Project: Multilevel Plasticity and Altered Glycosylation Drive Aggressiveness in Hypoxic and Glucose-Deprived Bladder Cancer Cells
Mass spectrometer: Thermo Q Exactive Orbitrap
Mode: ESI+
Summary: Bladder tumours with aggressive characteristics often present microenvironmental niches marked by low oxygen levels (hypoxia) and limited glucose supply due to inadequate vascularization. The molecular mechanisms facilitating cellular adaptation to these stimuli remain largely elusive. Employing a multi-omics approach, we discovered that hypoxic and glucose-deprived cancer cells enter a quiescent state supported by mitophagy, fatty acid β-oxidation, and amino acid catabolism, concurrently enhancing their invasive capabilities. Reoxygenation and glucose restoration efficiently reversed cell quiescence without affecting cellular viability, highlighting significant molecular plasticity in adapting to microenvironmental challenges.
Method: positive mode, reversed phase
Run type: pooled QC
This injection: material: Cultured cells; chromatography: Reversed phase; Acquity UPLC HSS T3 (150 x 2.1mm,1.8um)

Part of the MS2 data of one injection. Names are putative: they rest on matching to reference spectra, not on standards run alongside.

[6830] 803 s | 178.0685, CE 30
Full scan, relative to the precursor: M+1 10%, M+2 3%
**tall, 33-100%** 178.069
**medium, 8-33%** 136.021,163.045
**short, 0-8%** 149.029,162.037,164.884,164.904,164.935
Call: C10H12NS+; most likely C10H11NS as [M+H]+. No structure assigned.
Candidates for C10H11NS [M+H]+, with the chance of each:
2-propan-2-yl-1,3-benzothiazole, CC(C)c1nc2ccccc2s1: 0.07
2-propan-2-ylthieno[2,3-b]pyridine, CC(C)c1cc2cccnc2s1: 0.04
something else: 0.89
Fragment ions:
136.021 = C7H6NS+ (loss of C3H6)
162.037 = C9H8NS+ (loss of CH4)
163.045 = C9H9NS+•
178.069 = C10H12NS+ precursor

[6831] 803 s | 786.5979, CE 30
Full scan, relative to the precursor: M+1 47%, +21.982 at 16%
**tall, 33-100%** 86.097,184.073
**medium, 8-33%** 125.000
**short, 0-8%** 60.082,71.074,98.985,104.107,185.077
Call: PC 36:2, C44H84NO8P, [M+H]+; phosphatidylcholine by its class-specific fragments.
Fragment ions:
60.082 = C3H10N+
86.097 = C5H12N+
125.000 = C2H6O4P+
184.073 = C5H15NO4P+

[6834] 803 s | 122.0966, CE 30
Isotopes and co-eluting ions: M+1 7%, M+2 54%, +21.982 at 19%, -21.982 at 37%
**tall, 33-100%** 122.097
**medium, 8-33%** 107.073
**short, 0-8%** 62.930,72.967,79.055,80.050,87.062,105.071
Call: C8H12N+; most likely C8H11N as [M+H]+. No structure assigned.
Candidates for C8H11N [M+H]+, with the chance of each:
3,4-Dimethylaniline, Cc1ccc(N)cc1C: 0.30
2,4-Dimethylaniline, Cc1ccc(N)c(C)c1: 0.12
2,5-Xylidine, Cc1ccc(C)c(N)c1: 0.11
something else: 0.47
Fragment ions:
79.055 = C6H7+ (loss of C2H5N)
80.050 = C5H6N+ (loss of C3H6)
105.071 = C8H9+ (loss of NH3)
107.073 = C7H9N+•
122.097 = C8H12N+ precursor

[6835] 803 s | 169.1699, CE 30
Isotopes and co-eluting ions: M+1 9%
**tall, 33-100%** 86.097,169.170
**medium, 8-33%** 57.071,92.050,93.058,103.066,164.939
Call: The ion is C10H21N2+.
Fragment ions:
57.071 = C4H9+
86.097 = C5H12N+ (loss of C5H9N)
169.170 = C10H21N2+ precursor

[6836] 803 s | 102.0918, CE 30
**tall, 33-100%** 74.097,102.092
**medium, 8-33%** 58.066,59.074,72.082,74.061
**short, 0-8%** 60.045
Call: The ion is C5H12NO+.
Fragment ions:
58.066 = C3H8N+ (loss of C2H4O)
60.045 = C2H6NO+ (loss of C3H6)
72.082 = C4H10N+ (loss of CH2O)
74.061 = C3H8NO+ (loss of C2H4)
74.097 = C4H12N+ (loss of CO)
102.092 = C5H12NO+ precursor

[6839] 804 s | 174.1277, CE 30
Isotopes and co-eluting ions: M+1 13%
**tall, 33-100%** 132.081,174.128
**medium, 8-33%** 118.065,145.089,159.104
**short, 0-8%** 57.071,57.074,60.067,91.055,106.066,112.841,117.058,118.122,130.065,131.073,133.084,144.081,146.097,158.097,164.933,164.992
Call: Level 2: 2,2,4-Trimethyl-1,2-dihydroquinoline | C12H15N | [M+H]+ | CC1=CC(C)(C)Nc2ccccc21.
Fragment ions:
118.065 = C8H8N+ (loss of C4H8)
132.081 = C9H10N+ (loss of C3H6)
144.081 = C10H10N+ (loss of C2H6)
145.089 = C10H11N+•
158.097 = C11H12N+ (loss of CH4)
159.104 = C11H13N+•
174.128 = C12H16N+ precursor

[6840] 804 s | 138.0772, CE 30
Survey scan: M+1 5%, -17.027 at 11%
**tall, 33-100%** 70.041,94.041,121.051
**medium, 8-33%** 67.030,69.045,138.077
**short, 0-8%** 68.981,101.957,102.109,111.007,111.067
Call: C5H8N5+; most likely C5H7N5 as [M+H]+. No structure assigned.
Fragment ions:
67.030 = C3H3N2+ (loss of C2H5N3)
69.045 = C3H5N2+ (loss of C2H3N3)
94.041 = C4H4N3+ (loss of CH4N2)
121.051 = C5H5N4+ (loss of NH3)
138.077 = C5H8N5+ precursor

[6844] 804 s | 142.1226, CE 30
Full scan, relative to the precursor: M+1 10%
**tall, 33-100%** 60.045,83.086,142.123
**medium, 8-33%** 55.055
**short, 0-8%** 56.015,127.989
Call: C8H16NO+; most likely C8H15NO as [M+H]+. No structure assigned.
Candidates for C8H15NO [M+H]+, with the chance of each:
N-Cyclohexylacetamide, CC(=O)NC1CCCCC1: 0.47
something else: 0.53
Fragment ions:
55.055 = C4H7+ (loss of C4H9NO)
60.045 = C2H6NO+ (loss of C6H10)
83.086 = C6H11+ (loss of C2H5NO)
142.123 = C8H16NO+ precursor

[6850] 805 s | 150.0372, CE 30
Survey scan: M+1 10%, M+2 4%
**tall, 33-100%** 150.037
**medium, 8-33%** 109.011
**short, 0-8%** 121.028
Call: The ion is C8H8NS+.
Fragment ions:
109.011 = C6H5S+ (loss of C2H3N)
150.037 = C8H8NS+ precursor

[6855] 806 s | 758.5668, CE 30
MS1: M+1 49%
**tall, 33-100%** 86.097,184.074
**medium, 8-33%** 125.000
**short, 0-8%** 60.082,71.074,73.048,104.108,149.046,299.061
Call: Level 3: PC 34:2 | C42H80NO8P | [M+H]+.
Fragment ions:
60.082 = C3H10N+
86.097 = C5H12N+
125.000 = C2H6O4P+
184.074 = C5H15NO4P+

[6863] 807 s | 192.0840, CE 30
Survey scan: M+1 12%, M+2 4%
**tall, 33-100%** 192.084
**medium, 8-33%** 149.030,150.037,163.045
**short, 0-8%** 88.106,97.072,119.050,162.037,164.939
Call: The ion is C11H14NS+.
Fragment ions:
149.030 = C8H7NS+•
150.037 = C8H8NS+ (loss of C3H6)
162.037 = C9H8NS+ (loss of C2H6)
163.045 = C9H9NS+•
192.084 = C11H14NS+ precursor

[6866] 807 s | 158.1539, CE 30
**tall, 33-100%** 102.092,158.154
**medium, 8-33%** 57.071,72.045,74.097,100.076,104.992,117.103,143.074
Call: C9H20NO+; most likely C9H19NO as [M+H]+. No structure assigned.
Candidates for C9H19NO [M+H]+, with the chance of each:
isovaleryl diethylamide, CCN(CC)C(=O)CC(C)C: 0.09
N,N-diethylpentanamide, CCCCC(=O)N(CC)CC: 0.04
N-(2-methylpropyl)pentanamide, CCCCC(=O)NCC(C)C: 0.03
something else: 0.84
Fragment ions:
57.071 = C4H9+
72.045 = C3H6NO+ (loss of C6H14)
74.097 = C4H12N+ (loss of C5H8O)
100.076 = C5H10NO+ (loss of C4H10)
102.092 = C5H12NO+ (loss of C4H8)
158.154 = C9H20NO+ precursor

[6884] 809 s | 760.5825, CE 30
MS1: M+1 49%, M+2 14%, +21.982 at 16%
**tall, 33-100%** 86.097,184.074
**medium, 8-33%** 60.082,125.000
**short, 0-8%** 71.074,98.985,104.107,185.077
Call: Level 3: PC 34:1 | C42H82NO8P | [M+H]+.
Fragment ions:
60.082 = C3H10N+
86.097 = C5H12N+
125.000 = C2H6O4P+
184.074 = C5H15NO4P+

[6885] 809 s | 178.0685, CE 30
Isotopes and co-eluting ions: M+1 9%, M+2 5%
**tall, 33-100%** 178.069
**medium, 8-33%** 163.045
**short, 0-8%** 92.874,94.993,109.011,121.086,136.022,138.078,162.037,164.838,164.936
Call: C10H12NS+; most likely C10H11NS as [M+H]+. No structure assigned.
Candidates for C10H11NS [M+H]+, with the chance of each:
2-propan-2-yl-1,3-benzothiazole, CC(C)c1nc2ccccc2s1: 0.07
2-propan-2-ylthieno[2,3-b]pyridine, CC(C)c1cc2cccnc2s1: 0.04
something else: 0.89
Fragment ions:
109.011 = C6H5S+ (loss of C4H7N)
136.022 = C7H6NS+ (loss of C3H6)
162.037 = C9H8NS+ (loss of CH4)
163.045 = C9H9NS+•
178.069 = C10H12NS+ precursor

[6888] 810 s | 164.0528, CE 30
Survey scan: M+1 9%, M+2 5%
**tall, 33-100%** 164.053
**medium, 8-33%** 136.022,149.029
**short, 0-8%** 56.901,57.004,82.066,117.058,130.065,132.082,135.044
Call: C9H10NS+; most likely C9H9NS as [M+H]+. No structure assigned.
Candidates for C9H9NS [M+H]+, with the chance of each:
2-ethyl-1,3-benzothiazole, CCc1nc2ccccc2s1: 0.21
something else: 0.79
Fragment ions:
82.066 = C5H8N+ (loss of C4H2S)
117.058 = C8H7N+•
130.065 = C9H8N+ (loss of H2S)
132.082 = C9H10N+ (loss of S)
136.022 = C7H6NS+ (loss of C2H4)
149.029 = C8H7NS+•
164.053 = C9H10NS+ precursor

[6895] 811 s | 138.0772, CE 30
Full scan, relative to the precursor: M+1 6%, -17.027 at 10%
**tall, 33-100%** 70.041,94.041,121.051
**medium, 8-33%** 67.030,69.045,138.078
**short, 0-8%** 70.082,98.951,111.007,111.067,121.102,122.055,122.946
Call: C5H8N5+; most likely C5H7N5 as [M+H]+. No structure assigned.
Fragment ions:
67.030 = C3H3N2+ (loss of C2H5N3)
69.045 = C3H5N2+ (loss of C2H3N3)
94.041 = C4H4N3+ (loss of CH4N2)
121.051 = C5H5N4+ (loss of NH3)
138.078 = C5H8N5+ precursor

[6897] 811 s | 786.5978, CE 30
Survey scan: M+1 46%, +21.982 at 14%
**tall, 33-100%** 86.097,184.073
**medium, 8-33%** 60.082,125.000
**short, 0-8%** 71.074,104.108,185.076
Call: Lipid: PC 36:2 (C44H84NO8P, [M+H]+).
Fragment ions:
60.082 = C3H10N+
86.097 = C5H12N+
125.000 = C2H6O4P+
184.073 = C5H15NO4P+

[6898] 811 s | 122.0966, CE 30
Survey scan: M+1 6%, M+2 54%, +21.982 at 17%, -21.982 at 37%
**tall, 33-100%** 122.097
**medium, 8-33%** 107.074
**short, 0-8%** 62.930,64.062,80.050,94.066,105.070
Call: C8H12N+; most likely C8H11N as [M+H]+. No structure assigned.
Candidates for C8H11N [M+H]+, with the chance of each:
2,3-Xylidine, Cc1cccc(N)c1C: 0.18
3,4-Dimethylaniline, Cc1ccc(N)cc1C: 0.06
3,5-Xylidine, Cc1cc(C)cc(N)c1: 0.05
2,5-Xylidine, Cc1ccc(C)c(N)c1: 0.03
something else: 0.68
Fragment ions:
80.050 = C5H6N+ (loss of C3H6)
94.066 = C6H8N+ (loss of C2H4)
105.070 = C8H9+ (loss of NH3)
107.074 = C7H9N+•
122.097 = C8H12N+ precursor

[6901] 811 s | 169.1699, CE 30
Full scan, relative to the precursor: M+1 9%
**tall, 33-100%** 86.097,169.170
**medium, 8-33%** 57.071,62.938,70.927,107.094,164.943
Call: The ion is C10H21N2+.
Fragment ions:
57.071 = C4H9+
86.097 = C5H12N+ (loss of C5H9N)
169.170 = C10H21N2+ precursor

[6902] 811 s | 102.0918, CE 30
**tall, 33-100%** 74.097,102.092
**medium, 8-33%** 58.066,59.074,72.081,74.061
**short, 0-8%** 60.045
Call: The ion is C5H12NO+.
Fragment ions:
58.066 = C3H8N+ (loss of C2H4O)
72.081 = C4H10N+ (loss of CH2O)
74.061 = C3H8NO+ (loss of C2H4)
74.097 = C4H12N+ (loss of CO)
102.092 = C5H12NO+ precursor

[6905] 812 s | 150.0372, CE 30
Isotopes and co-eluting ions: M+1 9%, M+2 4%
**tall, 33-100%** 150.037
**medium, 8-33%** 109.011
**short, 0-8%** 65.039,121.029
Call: The ion is C8H8NS+. Class: Benzothiazoles.
Fragment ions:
65.039 = C5H5+ (loss of C3H3NS)
109.011 = C6H5S+ (loss of C2H3N)
150.037 = C8H8NS+ precursor

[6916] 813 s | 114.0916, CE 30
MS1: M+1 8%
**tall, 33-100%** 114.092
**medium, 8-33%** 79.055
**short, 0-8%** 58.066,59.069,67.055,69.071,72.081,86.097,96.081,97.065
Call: The ion is C6H12NO+.
Fragment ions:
58.066 = C3H8N+ (loss of C3H4O)
67.055 = C5H7+ (loss of CH5NO)
69.071 = C5H9+ (loss of CH3NO)
72.081 = C4H10N+ (loss of C2H2O)
79.055 = C6H7+ (loss of H2O + NH3)
86.097 = C5H12N+ (loss of CO)
96.081 = C6H10N+ (loss of H2O)
97.065 = C6H9O+ (loss of NH3)
114.092 = C6H12NO+ precursor

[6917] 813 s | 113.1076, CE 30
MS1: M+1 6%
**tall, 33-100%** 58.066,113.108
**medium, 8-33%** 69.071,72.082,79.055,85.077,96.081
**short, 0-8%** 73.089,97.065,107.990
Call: C6H13N2+; most likely C6H12N2 as [M+H]+. No structure assigned.
Fragment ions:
58.066 = C3H8N+ (loss of C3H5N)
69.071 = C5H9+ (loss of CH4N2)
72.082 = C4H10N+ (loss of C2H3N)
85.077 = C4H9N2+ (loss of C2H4)
96.081 = C6H10N+ (loss of NH3)
113.108 = C6H13N2+ precursor

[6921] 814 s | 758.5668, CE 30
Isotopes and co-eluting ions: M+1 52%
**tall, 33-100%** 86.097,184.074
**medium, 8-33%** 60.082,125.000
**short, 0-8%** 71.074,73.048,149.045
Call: Level 3: PC 34:2 | C42H80NO8P | [M+H]+.
Fragment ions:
60.082 = C3H10N+
86.097 = C5H12N+
125.000 = C2H6O4P+
184.074 = C5H15NO4P+

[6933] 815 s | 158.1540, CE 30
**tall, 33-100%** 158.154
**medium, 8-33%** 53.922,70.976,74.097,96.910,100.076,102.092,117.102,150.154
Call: The ion is C9H20NO+.
Candidates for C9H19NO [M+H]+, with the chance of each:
N-(2-methylpropyl)pentanamide, CCCCC(=O)NCC(C)C: 0.09
N-butylpentanamide, CCCCNC(=O)CCCC: 0.06
2-ethyl-N,3-dimethylpentanamide, CCC(C)C(CC)C(=O)NC: 0.05
3-methyl-N-(2-methylpropyl)butanamide, CC(C)CNC(=O)CC(C)C: 0.04
something else: 0.76
Fragment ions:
74.097 = C4H12N+ (loss of C5H8O)
100.076 = C5H10NO+ (loss of C4H10)
102.092 = C5H12NO+ (loss of C4H8)
158.154 = C9H20NO+ precursor
